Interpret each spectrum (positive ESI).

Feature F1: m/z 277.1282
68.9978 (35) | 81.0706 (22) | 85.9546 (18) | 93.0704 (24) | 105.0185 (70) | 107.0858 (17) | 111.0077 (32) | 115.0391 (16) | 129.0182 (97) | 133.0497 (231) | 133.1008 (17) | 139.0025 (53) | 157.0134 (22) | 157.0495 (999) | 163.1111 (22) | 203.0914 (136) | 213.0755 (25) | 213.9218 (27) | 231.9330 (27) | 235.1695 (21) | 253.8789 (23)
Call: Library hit: Triethyl citrate; C12H20O7; [M+H]+; CCOC(=O)CC(O)(CC(=O)OCC)C(=O)OCC. Class: Organic acids and derivatives / Carboxylic acids and derivatives. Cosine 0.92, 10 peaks. Retention 411 s.
Peaks: m/z 203.0914 C9H15O5+ | m/z 157.0495 C7H9O4+ | m/z 133.0497 C5H9O4+ | m/z 129.0182 C5H5O4+ | m/z 115.0391 C5H7O3+ | m/z 111.0077 C5H3O3+ | m/z 105.0185 C3H5O4+ | m/z 68.9978 C3HO2+

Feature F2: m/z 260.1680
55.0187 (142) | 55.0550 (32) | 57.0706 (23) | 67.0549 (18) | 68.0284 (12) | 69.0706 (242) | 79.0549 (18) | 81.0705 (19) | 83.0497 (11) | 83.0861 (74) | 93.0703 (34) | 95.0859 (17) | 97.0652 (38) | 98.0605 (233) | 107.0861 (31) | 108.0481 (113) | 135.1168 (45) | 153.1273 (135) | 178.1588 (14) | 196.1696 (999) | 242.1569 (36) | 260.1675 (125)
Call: Likely formula C13H25NO2S ([M+H]+, ion C13H26NO2S+). Confidence 0.97. Retention 412 s.
Peaks: m/z 260.1675 C13H26NO2S+ (precursor) | m/z 196.1696 C12H22NO+ | m/z 153.1273 C10H17O+ | m/z 135.1168 C10H15+ | m/z 108.0481 C3H10NOS+ | m/z 98.0605 C5H8NO+ | m/z 83.0861 C6H11+ | m/z 69.0706 C5H9+ | m/z 55.0187 C3H3O+

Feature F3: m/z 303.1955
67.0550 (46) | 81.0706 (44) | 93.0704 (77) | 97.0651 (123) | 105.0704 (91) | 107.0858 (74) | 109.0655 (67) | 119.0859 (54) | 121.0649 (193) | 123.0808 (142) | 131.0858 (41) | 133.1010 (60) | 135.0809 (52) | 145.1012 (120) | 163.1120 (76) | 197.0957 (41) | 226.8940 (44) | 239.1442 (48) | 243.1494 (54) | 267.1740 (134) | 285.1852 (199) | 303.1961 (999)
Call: Formula C19H26O3, ion [M+H]+. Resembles 4-Androsten-11beta-ol-3,17-dione (O=C1CCC2C3CCC4=CC(=O)CCC4(C)C3C(O)CC12C) but not peak for peak; possibly an isomer. Ambiguous: Testololactone (CC12CCC3C(CC=C4CC(=O)CCC43C)C1CCC(=O)O2) fits too. Compound class: Steroids and steroid derivatives. Retention 413 s.
Peaks: m/z 303.1961 C19H27O3+ (precursor) | m/z 285.1852 C19H25O2+ | m/z 239.1442 C17H19O+ | m/z 163.1120 C11H15O+ | m/z 145.1012 C11H13+ | m/z 135.0809 C9H11O+ | m/z 133.1010 C10H13+ | m/z 131.0858 C10H11+ | m/z 123.0808 C8H11O+ | m/z 121.0649 C8H9O+ | m/z 119.0859 C9H11+ | m/z 109.0655 C7H9O+ | m/z 107.0858 C8H11+ | m/z 105.0704 C8H9+ | m/z 97.0651 C6H9O+ | m/z 93.0704 C7H9+ | m/z 81.0706 C6H9+ | m/z 67.0550 C5H7+

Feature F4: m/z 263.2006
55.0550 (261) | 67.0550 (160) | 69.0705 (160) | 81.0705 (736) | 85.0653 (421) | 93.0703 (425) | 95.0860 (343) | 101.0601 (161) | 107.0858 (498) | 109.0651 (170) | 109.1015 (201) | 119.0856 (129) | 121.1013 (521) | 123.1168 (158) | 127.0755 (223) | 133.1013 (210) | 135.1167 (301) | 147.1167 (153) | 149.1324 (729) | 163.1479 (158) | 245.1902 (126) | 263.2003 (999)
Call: The ion is C17H27O2+. Confidence 1.00. Retention 415 s.
Peaks: m/z 263.2003 C17H27O2+ (precursor) | m/z 245.1902 C17H25O+ | m/z 163.1479 C12H19+ | m/z 149.1324 C11H17+ | m/z 147.1167 C11H15+ | m/z 135.1167 C10H15+ | m/z 133.1013 C10H13+ | m/z 127.0755 C7H11O2+ | m/z 123.1168 C9H15+ | m/z 121.1013 C9H13+ | m/z 119.0856 C9H11+ | m/z 109.1015 C8H13+ | m/z 109.0651 C7H9O+ | m/z 107.0858 C8H11+ | m/z 101.0601 C5H9O2+ | m/z 95.0860 C7H11+ | m/z 93.0703 C7H9+ | m/z 85.0653 C5H9O+ | m/z 81.0705 C6H9+ | m/z 69.0705 C5H9+ | m/z 67.0550 C5H7+ | m/z 55.0550 C4H7+

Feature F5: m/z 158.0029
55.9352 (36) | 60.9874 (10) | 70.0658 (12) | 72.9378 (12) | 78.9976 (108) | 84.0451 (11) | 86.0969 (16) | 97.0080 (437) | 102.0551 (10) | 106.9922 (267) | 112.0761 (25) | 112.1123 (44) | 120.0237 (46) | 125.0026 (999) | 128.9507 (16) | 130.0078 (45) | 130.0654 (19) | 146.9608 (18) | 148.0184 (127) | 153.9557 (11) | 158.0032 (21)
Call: Not annotated. Retention 425 s.

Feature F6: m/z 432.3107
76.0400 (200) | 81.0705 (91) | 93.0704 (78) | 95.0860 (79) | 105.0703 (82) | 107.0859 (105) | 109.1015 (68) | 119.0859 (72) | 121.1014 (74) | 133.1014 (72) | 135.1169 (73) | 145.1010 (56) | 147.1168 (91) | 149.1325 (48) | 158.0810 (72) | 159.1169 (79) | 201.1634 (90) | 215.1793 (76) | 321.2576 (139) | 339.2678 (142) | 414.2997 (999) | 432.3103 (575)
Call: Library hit: Glycoursodeoxycholic acid; C26H43NO5; [M+H-H2O]+; OC1CCC2(C)C(C1)CC(O)C1C2CCC2(C)C(C(C)CCC(=O)NCC(=O)O)CCC12. (Steroids and steroid derivatives). Retention 426 s.
Peaks: m/z 432.3103 C26H42NO4+ (precursor) | m/z 215.1793 C16H23+ | m/z 159.1169 C12H15+ | m/z 158.0810 C7H12NO3+ | m/z 149.1325 C11H17+ | m/z 147.1168 C11H15+ | m/z 145.1010 C11H13+ | m/z 135.1169 C10H15+ | m/z 133.1014 C10H13+ | m/z 121.1014 C9H13+ | m/z 119.0859 C9H11+ | m/z 109.1015 C8H13+ | m/z 107.0859 C8H11+ | m/z 105.0703 C8H9+ | m/z 95.0860 C7H11+ | m/z 93.0704 C7H9+ | m/z 81.0705 C6H9+ | m/z 76.0400 C2H6NO2+

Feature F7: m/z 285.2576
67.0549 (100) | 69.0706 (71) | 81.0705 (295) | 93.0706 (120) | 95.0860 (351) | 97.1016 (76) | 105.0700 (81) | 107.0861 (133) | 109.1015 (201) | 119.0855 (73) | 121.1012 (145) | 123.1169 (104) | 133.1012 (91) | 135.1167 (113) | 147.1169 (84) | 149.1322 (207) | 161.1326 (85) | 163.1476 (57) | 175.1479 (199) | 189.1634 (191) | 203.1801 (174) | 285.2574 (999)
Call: The ion is C21H33+. Likely class: Steroids and steroid derivatives. Confidence 1.00. Retention 428 s.
Peaks: m/z 285.2574 C21H33+ (precursor) | m/z 203.1801 C15H23+ | m/z 175.1479 C13H19+ | m/z 161.1326 C12H17+ | m/z 149.1322 C11H17+ | m/z 147.1169 C11H15+ | m/z 135.1167 C10H15+ | m/z 133.1012 C10H13+ | m/z 123.1169 C9H15+ | m/z 121.1012 C9H13+ | m/z 119.0855 C9H11+ | m/z 109.1015 C8H13+ | m/z 107.0861 C8H11+ | m/z 105.0700 C8H9+ | m/z 97.1016 C7H13+ | m/z 95.0860 C7H11+ | m/z 93.0706 C7H9+ | m/z 81.0705 C6H9+ | m/z 69.0706 C5H9+ | m/z 67.0549 C5H7+
Possible structures (probability): pregnanediol, CC(O)C1CCC2C3CCC4CC(O)CCC4(C)C3CCC12C as [M+H-2H2O]+, p=0.46 | 5alpha-pregnene-3beta-ol, C=CC1CCC2C3CCC4CC(O)CCC4(C)C3CCC12C as [M+H-H2O]+, p=0.04 | none of these, p=0.50

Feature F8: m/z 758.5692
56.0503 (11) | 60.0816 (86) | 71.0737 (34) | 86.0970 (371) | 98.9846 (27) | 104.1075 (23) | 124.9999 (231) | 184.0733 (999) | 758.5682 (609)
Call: phosphatidylcholine; PC 34:2; C42H80NO8P; [M+H]+. Only the total of carbons and double bonds is known. Retention 428 s.
Peaks: m/z 758.5682 C42H81NO8P+ (precursor) | m/z 184.0733 C5H15NO4P+ | m/z 124.9999 C2H6O4P+ | m/z 86.0970 C5H12N+ | m/z 60.0816 C3H10N+

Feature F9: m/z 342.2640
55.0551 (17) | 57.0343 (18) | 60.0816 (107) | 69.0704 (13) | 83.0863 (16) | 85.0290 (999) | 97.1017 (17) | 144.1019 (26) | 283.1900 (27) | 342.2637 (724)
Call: Lipid: CAR 12:1 (C19H35NO4, [M+H]+). Retention 429 s.
Peaks: m/z 342.2637 C19H36NO4+ (precursor) | m/z 85.0290 C4H5O2+ | m/z 60.0816 C3H10N+

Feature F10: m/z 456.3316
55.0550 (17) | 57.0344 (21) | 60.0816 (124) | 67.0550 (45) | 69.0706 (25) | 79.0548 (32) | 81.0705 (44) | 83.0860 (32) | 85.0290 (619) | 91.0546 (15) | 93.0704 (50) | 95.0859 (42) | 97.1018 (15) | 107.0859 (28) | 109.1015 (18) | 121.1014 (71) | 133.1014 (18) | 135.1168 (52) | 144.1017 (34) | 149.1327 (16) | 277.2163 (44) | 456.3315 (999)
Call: Level 3: CAR 18:2;O2 | C25H45NO6 | [M+H]+. Retention 435 s.
Peaks: m/z 456.3315 C25H46NO6+ (precursor) | m/z 277.2163 C18H29O2+ | m/z 144.1017 C7H14NO2+ | m/z 135.1168 C10H15+ | m/z 121.1014 C9H13+ | m/z 107.0859 C8H11+ | m/z 95.0859 C7H11+ | m/z 93.0704 C7H9+ | m/z 85.0290 C4H5O2+ | m/z 83.0860 C6H11+ | m/z 81.0705 C6H9+ | m/z 79.0548 C6H7+ | m/z 69.0706 C5H9+ | m/z 67.0550 C5H7+ | m/z 60.0816 C3H10N+

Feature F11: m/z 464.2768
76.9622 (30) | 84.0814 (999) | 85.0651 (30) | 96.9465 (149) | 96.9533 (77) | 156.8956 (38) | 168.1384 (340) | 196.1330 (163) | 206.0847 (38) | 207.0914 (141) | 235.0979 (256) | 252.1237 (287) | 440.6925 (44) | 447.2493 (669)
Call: The ion is C25H34N7O2+. This ion alone may not settle the call. Confidence 0.96. Retention 437 s.
Peaks: m/z 235.0979 C14H11N4+ | m/z 168.1384 C10H18NO+ | m/z 84.0814 C5H10N+

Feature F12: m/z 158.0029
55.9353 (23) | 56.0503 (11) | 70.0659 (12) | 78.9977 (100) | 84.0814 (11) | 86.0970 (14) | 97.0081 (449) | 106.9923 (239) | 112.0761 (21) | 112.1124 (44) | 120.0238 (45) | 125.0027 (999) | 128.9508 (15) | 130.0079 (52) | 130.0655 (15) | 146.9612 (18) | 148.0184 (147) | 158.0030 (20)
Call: No annotation. Retention 437 s.

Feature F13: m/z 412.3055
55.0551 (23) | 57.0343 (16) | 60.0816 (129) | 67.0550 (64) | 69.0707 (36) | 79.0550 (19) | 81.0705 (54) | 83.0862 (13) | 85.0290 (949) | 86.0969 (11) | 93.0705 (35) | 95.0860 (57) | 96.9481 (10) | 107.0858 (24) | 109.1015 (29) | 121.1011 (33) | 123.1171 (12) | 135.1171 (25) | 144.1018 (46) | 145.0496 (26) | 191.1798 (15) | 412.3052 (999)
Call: Fragments are those of a acylcarnitine. Mass fits CAR 16:2;O, C23H41NO5, as [M+H]+. Retention 443 s.
Peaks: m/z 412.3052 C23H42NO5+ (precursor) | m/z 144.1018 C7H14NO2+ | m/z 95.0860 C7H11+ | m/z 85.0290 C4H5O2+ | m/z 81.0705 C6H9+ | m/z 67.0550 C5H7+ | m/z 60.0816 C3H10N+

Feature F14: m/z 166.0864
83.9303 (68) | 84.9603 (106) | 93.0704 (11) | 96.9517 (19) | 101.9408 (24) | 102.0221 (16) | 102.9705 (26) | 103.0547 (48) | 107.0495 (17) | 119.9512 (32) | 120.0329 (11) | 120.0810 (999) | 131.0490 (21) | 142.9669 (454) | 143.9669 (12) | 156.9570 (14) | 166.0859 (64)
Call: Likely formula C9H11NO2 ([M+H]+, ion C9H12NO2+). Likely class: Carboxylic acids and derivatives. Confidence 0.97. Retention 444 s.
Peaks: m/z 166.0859 C9H12NO2+ (precursor) | m/z 120.0810 C8H10N+ | m/z 103.0547 C8H7+
Possible structures for C9H11NO2 [M+H]+ (probability): Phenylalanine, NC(Cc1ccccc1)C(=O)O, p=0.44 | none of these, p=0.56

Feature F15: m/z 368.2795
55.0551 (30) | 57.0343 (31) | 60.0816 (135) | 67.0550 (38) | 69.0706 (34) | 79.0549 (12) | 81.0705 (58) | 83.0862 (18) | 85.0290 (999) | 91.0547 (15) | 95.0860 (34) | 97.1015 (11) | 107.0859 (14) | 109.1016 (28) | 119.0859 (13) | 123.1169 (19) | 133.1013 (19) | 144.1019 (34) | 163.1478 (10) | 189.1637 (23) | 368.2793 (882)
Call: The ion is C21H38NO4+. Likely class: Fatty Acyls. Confidence 1.00. Retention 448 s.
Peaks: m/z 368.2793 C21H38NO4+ (precursor) | m/z 85.0290 C4H5O2+ | m/z 81.0705 C6H9+ | m/z 60.0816 C3H10N+

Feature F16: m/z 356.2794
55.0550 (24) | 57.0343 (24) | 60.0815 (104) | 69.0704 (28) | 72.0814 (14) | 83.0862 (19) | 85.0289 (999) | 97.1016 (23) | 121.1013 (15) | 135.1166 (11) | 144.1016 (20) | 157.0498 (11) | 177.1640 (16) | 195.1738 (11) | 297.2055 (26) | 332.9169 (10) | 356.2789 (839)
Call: Fragments are those of a acylcarnitine. Mass fits CAR 13:1, C20H37NO4, as [M+H]+. Double-bond position and branching are not determined. Retention 450 s.
Peaks: m/z 356.2789 C20H38NO4+ (precursor) | m/z 85.0289 C4H5O2+ | m/z 60.0815 C3H10N+

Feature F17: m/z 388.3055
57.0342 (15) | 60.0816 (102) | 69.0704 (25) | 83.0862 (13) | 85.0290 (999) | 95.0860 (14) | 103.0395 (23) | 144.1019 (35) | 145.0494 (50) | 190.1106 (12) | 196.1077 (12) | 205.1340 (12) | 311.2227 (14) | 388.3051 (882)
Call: [M+H]+ of CAR 14:0;O, C21H41NO5 (rule-based lipid annotation). Retention 453 s.
Peaks: m/z 388.3051 C21H42NO5+ (precursor) | m/z 145.0494 C6H9O4+ | m/z 85.0290 C4H5O2+ | m/z 60.0816 C3H10N+

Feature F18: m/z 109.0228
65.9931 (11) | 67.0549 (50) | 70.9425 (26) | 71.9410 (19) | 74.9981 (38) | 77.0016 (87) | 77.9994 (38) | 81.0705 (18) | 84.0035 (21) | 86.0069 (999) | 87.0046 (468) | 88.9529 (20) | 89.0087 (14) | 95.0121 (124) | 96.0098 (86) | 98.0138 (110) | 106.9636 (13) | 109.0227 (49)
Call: No confident match or formula. Retention 459 s.

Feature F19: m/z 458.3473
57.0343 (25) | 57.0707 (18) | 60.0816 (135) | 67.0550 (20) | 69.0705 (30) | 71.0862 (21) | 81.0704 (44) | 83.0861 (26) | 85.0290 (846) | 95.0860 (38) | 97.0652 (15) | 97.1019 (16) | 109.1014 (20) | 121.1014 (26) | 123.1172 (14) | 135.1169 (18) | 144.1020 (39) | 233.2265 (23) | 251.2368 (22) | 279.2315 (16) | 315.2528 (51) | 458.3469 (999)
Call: Lipid: CAR 18:1;O2 (C25H47NO6, [M+H]+). Retention 461 s.
Peaks: m/z 458.3469 C25H48NO6+ (precursor) | m/z 144.1020 C7H14NO2+ | m/z 95.0860 C7H11+ | m/z 85.0290 C4H5O2+ | m/z 81.0704 C6H9+ | m/z 60.0816 C3H10N+

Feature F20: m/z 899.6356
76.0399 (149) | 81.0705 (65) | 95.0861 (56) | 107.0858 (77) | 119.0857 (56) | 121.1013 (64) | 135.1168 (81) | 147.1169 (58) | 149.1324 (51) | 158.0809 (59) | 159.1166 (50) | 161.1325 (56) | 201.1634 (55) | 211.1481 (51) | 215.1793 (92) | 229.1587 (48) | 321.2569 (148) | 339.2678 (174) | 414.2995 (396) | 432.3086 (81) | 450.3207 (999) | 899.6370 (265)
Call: The ion is C52H87N2O10+. Likely class: Steroids and steroid derivatives. Confidence 1.00. Retention 478 s.
Peaks: m/z 899.6370 C52H87N2O10+ (precursor) | m/z 229.1587 C16H21O+ | m/z 215.1793 C16H23+ | m/z 211.1481 C16H19+ | m/z 161.1325 C12H17+ | m/z 159.1166 C12H15+ | m/z 158.0809 C7H12NO3+ | m/z 149.1324 C11H17+ | m/z 147.1169 C11H15+ | m/z 135.1168 C10H15+ | m/z 121.1013 C9H13+ | m/z 119.0857 C9H11+ | m/z 107.0858 C8H11+ | m/z 95.0861 C7H11+ | m/z 81.0705 C6H9+ | m/z 76.0399 C2H6NO2+

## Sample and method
Source: Homo sapiens
Study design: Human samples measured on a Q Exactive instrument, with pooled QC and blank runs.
Method: Q Exactive
Title: data grenoble-08-06-2020-blabla
Tags: chu
